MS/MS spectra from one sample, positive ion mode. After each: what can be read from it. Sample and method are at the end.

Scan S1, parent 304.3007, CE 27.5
58.0660:11[C3H8N+] 59.0499:2 67.0339:2 67.0550:2[C5H7+] 90.9771:2 91.0549:31[C7H7+] 95.0860:2[C7H11+] 96.9622:4 96.9652:4 109.9594:2 139.1842:2 169.8561:2 170.0937:2 182.1178:21 212.2377:23[C14H30N+ (C7H8 lost)] 270.7148:2 304.3004:100[C21H38N+ precursor]
Interpretation: [M]+ of C21H38N: Benzododecinium, CCCCCCCCCCCC[N+](C)(C)Cc1ccccc1, or an isomer much like it. tR 33.3 min.
Ranked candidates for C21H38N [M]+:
0.96 Benzododecinium, CCCCCCCCCCCC[N+](C)(C)Cc1ccccc1
0.04 none of these

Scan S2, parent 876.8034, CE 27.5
67.0551:13[C5H7+] 69.0707:17[C5H9+] 71.0864:11[C5H11+] 81.0706:24[C6H9+] 83.0863:25[C6H11+] 85.1019:10[C6H13+] 93.0705:4 95.0862:35[C7H11+] 97.1018:16[C7H13+] 107.0860:5[C8H11+] 109.1017:19[C8H13+] 111.1174:8[C8H15+] 121.1016:17 123.1173:9 135.1172:14 137.1330:3 149.1329:8[C11H17+] 151.1486:4 163.1484:3 165.1640:4 239.2373:6[C16H31O+] 247.2428:7[C18H31+] 265.2531:22[C18H33O+] 313.2742:3 339.2901:4[C21H39O3+] 577.5202:100[C37H69O4+] 603.5359:50[C39H71O4+]
Interpretation: Level 3: TG 52:2 | C55H102O6 | [M+NH4]+. Only the total of carbons and double bonds is known. tR 33.3 min.

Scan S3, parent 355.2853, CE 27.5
57.0708:100[C4H9+] 67.0551:30[C5H7+] 69.0707:46[C5H9+] 71.0864:51[C5H11+] 81.0707:74[C6H9+] 83.0863:49[C6H11+] 85.1019:37[C6H13+] 90.9773:12 93.0706:14[C7H9+] 95.0862:89[C7H11+] 96.9637:27 97.0655:12[C6H9O+] 97.1017:39[C7H13+] 103.0760:21[C5H11O2+] 109.1017:53[C8H13+] 111.1173:13[C8H15+] 119.0858:11[C9H11+] 121.1016:12 123.1173:24 127.1121:29[C8H15O+] 133.1016:17[C10H13+] 137.1329:15[C10H17+] 147.1166:9[C11H15+] 149.1328:11[C11H17+] 155.1433:26[C10H19O+] 161.1332:15[C12H17+] 163.1488:8[C12H19+] 164.9207:16 173.1539:8[C10H21O2+] 175.1487:8[C13H19+] 205.1705:9 207.7726:8 245.2269:19[C18H29+] 253.2529:12 263.2375:22[C18H31O+ (C3H8O3 lost)] 355.2845:29[C21H39O4+ precursor]
Interpretation: Ion formula C21H39O4+; adduct and structure open. May be an in-source fragment. tR 33.4 min.

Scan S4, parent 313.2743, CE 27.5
57.0344:11[C3H5O+] 57.0708:74[C4H9+] 67.0550:21[C5H7+] 69.0707:22[C5H9+] 71.0864:45[C5H11+] 81.0706:37[C6H9+] 83.0863:25[C6H11+] 85.1019:34[C6H13+] 89.0602:7 91.0549:100[C7H7+] 93.0707:10[C7H9+] 95.0862:45[C7H11+] 96.9627:11 96.9656:11 97.1018:17[C7H13+] 99.0810:8[C6H11O+] 105.0705:9[C8H9+] 107.0860:7[C8H11+] 109.1018:33[C8H13+] 111.1174:12[C8H15+] 119.0860:9[C9H11+] 121.1015:11 123.1174:17 125.0603:8[C7H9O2+] 125.0964:9[C8H13O+] 133.1015:9[C10H13+] 135.1171:11 137.0964:8[C9H13O+] 137.1328:12[C10H17+] 149.0238:29 161.1331:8[C12H17+] 209.0817:9 217.1960:9[C16H25+ (C3H12O3 lost)] 271.2279:8[C16H31O3+ (C3H6 lost)] 277.2168:11 313.2741:67[C19H37O3+ precursor]
Interpretation: Ion formula C19H37O3+; adduct and structure open. May be an in-source fragment. tR 33.3 min.

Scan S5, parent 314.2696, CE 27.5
54.0121:13 57.0707:48[C4H9+] 67.0551:31[C5H7+] 69.0707:22[C5H9+] 71.0864:32[C5H11+] 81.0706:45[C6H9+] 83.0862:42[C6H11+] 85.1019:24[C6H13+] 87.0446:23[C4H7O2+] 88.9312:15 89.0604:30 91.0549:39[C7H7+] 92.0582:16 93.0707:13[C7H9+] 95.0861:44[C7H11+] 96.0896:24 96.9638:51 97.1018:15[C7H13+] 99.0812:16[C6H11O+] 103.0395:16[C4H7O3+] 105.0705:24[C8H9+] 107.0862:16[C8H11+] 109.1017:43[C8H13+] 121.1016:29 133.1016:20[C10H13+] 135.0809:17[C9H11O+] 135.1173:27 137.0967:19[C9H13O+] 149.0966:16[C10H13O+] 153.0917:23[C9H13O2+] 231.9090:14 233.2272:17[C17H29+ (CH7NO3 lost)] 243.2116:25[C18H27+ (H9NO3 lost)] 261.2212:25 272.1380:16 279.2324:100[C18H31O2+ (H2O + NH3 lost)]
Interpretation: Ion C18H36NO3+, likely [M+NH4]+ of C18H32O3; structure open. tR 33.3 min.

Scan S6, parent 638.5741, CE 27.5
57.0708:10[C4H9+] 67.0550:14[C5H7+] 69.0706:22[C5H9+] 71.0864:7[C5H11+] 73.0292:9[C3H5O2+] 81.0705:16[C6H9+] 83.0862:17[C6H11+] 87.0447:19[C4H7O2+] 89.0604:44 95.0862:28[C7H11+] 96.9650:49 97.1018:14[C7H13+] 109.1015:12[C8H13+] 111.1173:8[C8H15+] 121.1018:10 123.1171:6 124.0811:9 133.0865:32 135.0730:6 135.1172:14 149.1178:7[C7H17O3+] 150.1207:6 163.1472:7 228.8522:11 265.2538:11[C18H33O+] 283.8778:6 339.2901:100[C21H39O3+] 420.7845:7 543.9455:6 578.0001:8 599.3566:7 603.5360:55[C39H71O4+ (H2O + NH3 lost)]
Interpretation: Fragments are those of a diacylglycerol. Mass fits DG 18:1_18:1, C39H72O5, as [M+NH4]+. Chain lengths come from the fragments; sn-positions and double-bond positions are open. tR 33.4 min.

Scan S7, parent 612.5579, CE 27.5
57.0708:20[C4H9+] 67.0550:16[C5H7+] 69.0706:9[C5H9+] 71.0863:23[C5H11+] 73.0292:20[C3H5O2+] 80.9486:10 81.0706:31[C6H9+] 83.0862:24[C6H11+] 85.1019:19[C6H13+] 87.0448:16[C4H7O2+] 89.0603:24 95.0862:38[C7H11+] 96.9621:18 96.9655:25 97.1018:26[C7H13+] 109.1016:21[C8H13+] 111.1174:9[C8H15+] 121.1017:12 123.1171:13 125.0965:9[C8H13O+] 133.0863:27 135.1171:18 149.1174:9[C7H17O3+] 151.1486:8[C11H19+] 177.1121:11 230.1428:8 246.2572:8 265.2533:13[C18H33O+] 294.8787:9 313.2741:100[C19H37O3+] 338.3492:9 339.2899:73[C21H39O3+] 408.8600:13 430.7933:11 510.8017:8 577.5198:64[C37H69O4+ (H2O + NH3 lost)]
Interpretation: DG 16:0_18:1, C37H70O5, [M+NH4]+; diacylglycerol by its class-specific fragments. Chain lengths come from the fragments; sn-positions and double-bond positions are open. tR 33.3 min.

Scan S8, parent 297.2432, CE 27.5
57.0708:38[C4H9+] 67.0551:42[C5H7+] 69.0707:23[C5H9+] 71.0864:45[C5H11+] 81.0706:68[C6H9+] 83.0862:22[C6H11+] 85.1019:20[C6H13+] 93.0705:27[C7H9+] 95.0862:100[C7H11+] 96.9633:55 97.0655:23[C6H9O+] 97.1018:30[C7H13+] 107.0861:39[C8H11+] 109.1017:60[C8H13+] 119.0860:14[C9H11+] 121.1016:62 123.1172:42 131.0861:18[C10H11+] 135.0808:19[C9H11O+] 135.1172:52 147.1173:24[C11H15+] 149.0966:20[C10H13O+] 153.1279:17[C10H17O+] 164.9210:24 166.9168:30 169.1227:27[C10H17O2+] 183.1385:31[C11H19O2+] 232.9283:60 233.2269:18[C17H29+ (CH2O2 + H2O lost)] 243.2110:16[C18H27+ (3 H2O lost)] 250.9393:50 251.2369:17 261.2220:35[C18H29O+ (2 H2O lost)] 274.9754:28 279.2325:62[C18H31O2+ (H2O lost)] 292.9863:36
Interpretation: Ion formula C18H33O3+; adduct and structure open. tR 33.3 min.

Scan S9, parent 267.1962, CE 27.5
57.0708:30[C4H9+] 67.0550:25[C5H7+] 69.0706:29[C5H9+] 71.0863:23[C5H11+] 81.0706:43[C6H9+] 83.0862:27[C6H11+] 85.0654:17[C5H9O+] 85.1018:22[C6H13+] 89.0603:19 93.0705:27[C7H9+] 95.0498:20[C6H7O+] 95.0861:56[C7H11+] 97.0654:17[C6H9O+] 98.9848:35 105.0705:22[C8H9+] 107.0860:25[C8H11+] 109.0653:24[C7H9O+] 109.1016:32[C8H13+] 111.0810:20[C7H11O+] 113.0965:18[C7H13O+] 119.0859:25[C9H11+] 121.1015:27 123.0807:19[C8H11O+] 133.1014:27[C10H13+] 135.1171:21 137.0601:17[C8H9O2+] 139.1120:25[C9H15O+] 147.1171:29[C11H15+] 151.1120:20[C10H15O+] 189.1641:20[C14H21+ (C2H6O3 lost)] 203.1800:24[C15H23+ (CH2O2 + H2O lost)] 213.1643:19[C16H21+ (3 H2O lost)] 221.1902:39[C15H25O+ (CH2O2 lost)] 231.1747:25[C16H23O+ (2 H2O lost)] 249.1853:100[C16H25O2+ (H2O lost)] 267.1960:59[C16H27O3+ precursor]
Interpretation: Ion formula C16H27O3+; adduct and structure open. tR 33.3 min.

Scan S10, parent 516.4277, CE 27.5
57.0708:46[C4H9+] 67.0551:6[C5H7+] 69.0707:4[C5H9+] 71.0864:13[C5H11+] 81.0706:19[C6H9+] 85.1019:8[C6H13+] 89.0606:3 90.9773:4 95.0862:17[C7H11+] 96.9618:5 96.9650:10 109.1017:9[C8H13+] 123.0811:3 127.1121:57[C8H15O+] 137.1328:4 145.1223:17[C8H17O2+] 155.1432:27[C10H19O+] 159.0795:3 173.1545:8[C10H21O2+] 187.1695:4 201.1124:4 205.1806:5[C11H25O3+] 215.1282:4 243.1232:5[C12H19O5+] 294.8790:4 313.2730:4 327.2533:61 339.2906:4 355.2849:100[C21H39O4+]
Interpretation: Ion C29H58NO6+, likely [M+NH4]+ of C29H54O6; structure open. tR 33.3 min.

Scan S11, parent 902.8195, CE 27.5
67.0551:14[C5H7+] 67.0594:4 69.0707:15[C5H9+] 71.0863:5[C5H11+] 73.0656:4 81.0706:26[C6H9+] 83.0862:19[C6H11+] 85.0653:3 85.1019:4 87.0447:6[C4H7O2+] 89.0603:14 93.0704:4 95.0861:32[C7H11+] 96.9628:4 96.9658:4 97.1018:20[C7H13+] 107.0860:5[C8H11+] 109.1017:23[C8H13+] 111.1173:10[C8H15+] 121.1016:14 123.1172:7 133.0863:8 135.1171:16 149.1328:7[C11H17+] 151.1485:6[C11H19+] 163.1485:4 247.2424:7[C18H31+] 265.2530:25[C18H33O+] 339.2895:7 601.5204:4[C39H69O4+] 603.4858:4 603.5356:100[C39H71O4+] 605.5484:7
Interpretation: [M+NH4]+ of TG 54:3, C57H104O6 (rule-based lipid annotation). Sum composition; the individual chains are not resolved. tR 33.4 min.

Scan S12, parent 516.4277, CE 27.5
57.0708:46[C4H9+] 67.0551:5[C5H7+] 71.0863:13[C5H11+] 81.0706:18[C6H9+] 85.1019:6[C6H13+] 90.9773:3 95.0862:16[C7H11+] 96.9633:10 97.1019:4 109.1017:11[C8H13+] 127.1122:57[C8H15O+] 137.1332:5[C10H17+] 141.0914:3 145.1226:19[C8H17O2+] 155.1434:17[C10H19O+] 173.1539:9[C10H21O2+] 205.1805:4 243.1228:3 294.8795:3 313.2741:8[C19H37O3+] 327.2534:51[C19H35O4+] 355.2850:100[C21H39O4+] 481.3487:4 481.3887:4 505.7112:4
Interpretation: Ion C29H58NO6+, likely [M+NH4]+ of C29H54O6; structure open. tR 33.4 min.

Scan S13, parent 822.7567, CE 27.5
57.0708:41[C4H9+] 61.0541:4 67.0550:14[C5H7+] 69.0706:21[C5H9+] 71.0864:38[C5H11+] 81.0706:38[C6H9+] 83.0862:30[C6H11+] 85.1018:30[C6H13+] 89.0603:11 95.0861:48[C7H11+] 96.9628:8 97.1018:31[C7H13+] 107.0862:5[C8H11+] 109.1018:34[C8H13+] 111.1174:14[C8H15+] 121.1016:13 123.1174:21 133.0863:7 135.1171:8 137.1328:11[C10H17+] 149.1330:6[C11H17+] 151.1482:5[C11H19+] 163.1488:5[C12H19+] 165.1641:5[C12H21+] 211.2060:12[C14H27O+] 239.2376:8[C16H31O+] 247.2418:7 265.2535:14[C18H33O+] 281.8810:4 313.2743:6[C19H37O3+] 400.7424:4 523.4727:58 549.4890:100[C35H65O4+] 551.5041:12[C35H67O4+] 576.2219:4 577.5199:48[C37H69O4+]
Interpretation: Lipid: TG 48:1 (C51H96O6, [M+NH4]+). tR 33.3 min.

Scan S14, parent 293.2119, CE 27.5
57.0707:6[C4H9+] 59.0500:5[C3H7O+] 67.0550:7[C5H7+] 69.0707:4[C5H9+] 71.0863:5[C5H11+] 79.0550:5[C6H7+] 81.0706:8[C6H9+] 83.0864:5[C6H11+] 90.9773:13 93.0705:12[C7H9+] 95.0497:7[C6H7O+] 95.0862:9[C7H11+] 96.9625:8 96.9658:6 101.0603:100[C5H9O2+] 105.0706:5[C8H9+] 107.0860:6[C8H11+] 109.0651:4 109.1017:8[C8H13+] 121.1017:4 123.0808:5[C8H11O+] 131.0861:6[C10H11+] 135.0808:11[C9H11O+] 137.0602:5[C8H9O2+] 137.0966:5[C9H13O+] 147.0805:4[C10H11O+] 147.1173:5[C11H15+] 149.0966:8[C10H13O+] 151.0759:5[C9H11O2+] 159.1174:5[C12H15+] 164.9207:5 173.1323:5 193.1590:9[C13H21O+] 247.2063:8[C17H27O+ (CH2O2 lost)] 275.2012:17[C18H27O2+ (H2O lost)] 293.2115:39[C18H29O3+ precursor]
Interpretation: Ion formula C18H29O3+; adduct and structure open. tR 33.4 min.

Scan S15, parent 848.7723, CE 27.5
61.0542:5 67.0551:21[C5H7+] 69.0707:26[C5H9+] 71.0863:20[C5H11+] 73.0291:7[C3H5O2+] 81.0706:42[C6H9+] 83.0863:45[C6H11+] 85.1019:15[C6H13+] 87.0447:12[C4H7O2+] 89.0604:18 93.0704:5[C7H9+] 95.0862:49[C7H11+] 96.9634:23 97.1018:25[C7H13+] 107.0860:10[C8H11+] 109.1017:29[C8H13+] 111.1173:13[C8H15+] 121.1016:27 123.1173:18 125.1330:5[C9H17+] 133.0864:16 135.1172:34 137.1328:9[C10H17+] 149.1329:12[C11H17+] 163.1486:5[C12H19+] 177.1127:5 221.2281:4[C16H29+] 237.2217:9[C16H29O+] 239.2374:8[C16H31O+] 247.2426:7[C18H31+] 265.2529:21[C18H33O+] 549.4891:100[C35H65O4+] 551.5048:13[C35H67O4+] 575.5046:65[C37H67O4+] 577.5202:52[C37H69O4+] 603.5354:21[C39H71O4+]
Interpretation: [M+NH4]+ of TG 50:2, C53H98O6 (rule-based lipid annotation). Only the total of carbons and double bonds is known. tR 33.3 min.

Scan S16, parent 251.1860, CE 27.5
57.0344:8[C3H5O+] 57.0707:11[C4H9+] 59.0500:100[C3H7O+] 61.0656:4[C3H9O+] 67.0550:7[C5H7+] 69.0707:7[C5H9+] 71.0863:6[C5H11+] 75.0448:4 81.0706:11[C6H9+] 83.0863:10[C6H11+] 87.0447:4 87.0811:4 89.0604:38[C4H9O2+] 93.0704:8[C7H9+] 95.0861:13[C7H11+] 98.9848:20 99.0812:4 101.0967:45[C6H13O+] 107.0708:4 107.0861:7[C8H11+] 109.0653:4 109.1017:9[C8H13+] 117.0915:21[C6H13O2+] 119.1071:4 120.9875:4 121.1015:11 121.1228:5 123.0809:4 133.0862:10[C6H13O3+] 135.0809:5[C9H11O+] 135.1171:6 149.0965:6[C10H13O+] 149.1175:8[C7H17O3+] 159.0421:8 215.1803:5 233.1905:6
Interpretation: Ion C12H27O5+, likely [M+H]+ of C12H26O5; structure open. tR 33.3 min.

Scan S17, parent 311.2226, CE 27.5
57.0708:40[C4H9+] 67.0550:36[C5H7+] 69.0706:43[C5H9+] 71.0864:24[C5H11+] 81.0705:100[C6H9+] 83.0863:46[C6H11+] 91.0549:35[C7H7+] 93.0706:36[C7H9+] 95.0496:23[C6H7O+] 95.0861:94[C7H11+] 96.9634:44 97.0654:27[C6H9O+] 107.0860:27[C8H11+] 109.1018:41[C8H13+] 111.0446:33[C6H7O2+] 111.0809:31[C7H11O+] 121.1017:32 123.0809:24[C8H11O+] 123.1174:49 131.0860:39[C10H11+] 133.1015:29[C10H13+] 135.0808:60[C9H11O+] 137.0597:24[C8H9O2+] 137.0966:25[C9H13O+] 137.1328:28[C10H17+] 141.1277:35[C9H17O+] 153.0912:27[C9H13O2+] 161.1329:24[C12H17+] 164.9207:75 179.1437:29[C12H19O+] 193.1591:51[C13H21O+] 229.1953:22[C17H25+ (CH6O4 lost)] 247.2064:30[C17H27O+ (CH2O2 + H2O lost)] 275.2008:68 293.2118:79[C18H29O3+ (H2O lost)] 311.2201:27[C18H31O4+ precursor]
Interpretation: Ion formula C18H31O4+; adduct and structure open. tR 33.4 min.

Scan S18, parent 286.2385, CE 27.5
57.0707:16[C4H9+] 67.0550:14[C5H7+] 69.0706:14[C5H9+] 71.0863:21[C5H11+] 79.0549:9[C6H7+] 81.0705:32[C6H9+] 85.1018:9[C6H13+] 93.0705:8[C7H9+] 95.0861:26[C7H11+] 96.9639:21 97.0654:9[C6H9O+] 107.0859:11[C8H11+] 109.1017:19[C8H13+] 121.1015:13 123.0809:8[C8H11O+] 123.1171:16 127.1121:11[C8H15O+] 133.1014:14[C10H13+] 133.1063:8 135.0804:12[C9H11O+] 135.1171:7 137.1326:13[C10H17+] 141.1276:24[C9H17O+] 149.1325:10[C11H17+] 155.1434:15[C10H19O+] 159.1381:8[C9H19O2+] 164.9210:14 205.1953:19[C15H25+ (CH7NO3 lost)] 215.1798:15[C16H23+ (H9NO3 lost)] 223.2060:20[C15H27O+ (CH5NO2 lost)] 226.1807:18[C13H24NO2+ (C3H8O lost)] 233.1906:18[C16H25O+ (2 H2O + NH3 lost)] 251.2009:100[C16H27O2+ (H2O + NH3 lost)] 258.9289:7 269.2117:23[C16H29O3+ (NH3 lost)] 272.0670:8
Interpretation: Ion C16H32NO3+, likely [M+NH4]+ of C16H28O3; structure open. tR 33.4 min.

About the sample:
Sample origin: Homo sapiens
Acquired on: Thermo Q Exactive Orbitrap
Study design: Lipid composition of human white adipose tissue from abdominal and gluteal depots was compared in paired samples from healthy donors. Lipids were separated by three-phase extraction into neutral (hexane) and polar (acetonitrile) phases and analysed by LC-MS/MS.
Clinical group: healthy
Extract: hexane phase (neutral lipids)
Material: adipose tissue
This injection: sample source: Abdominal WAT; extraction phase: HEX
Data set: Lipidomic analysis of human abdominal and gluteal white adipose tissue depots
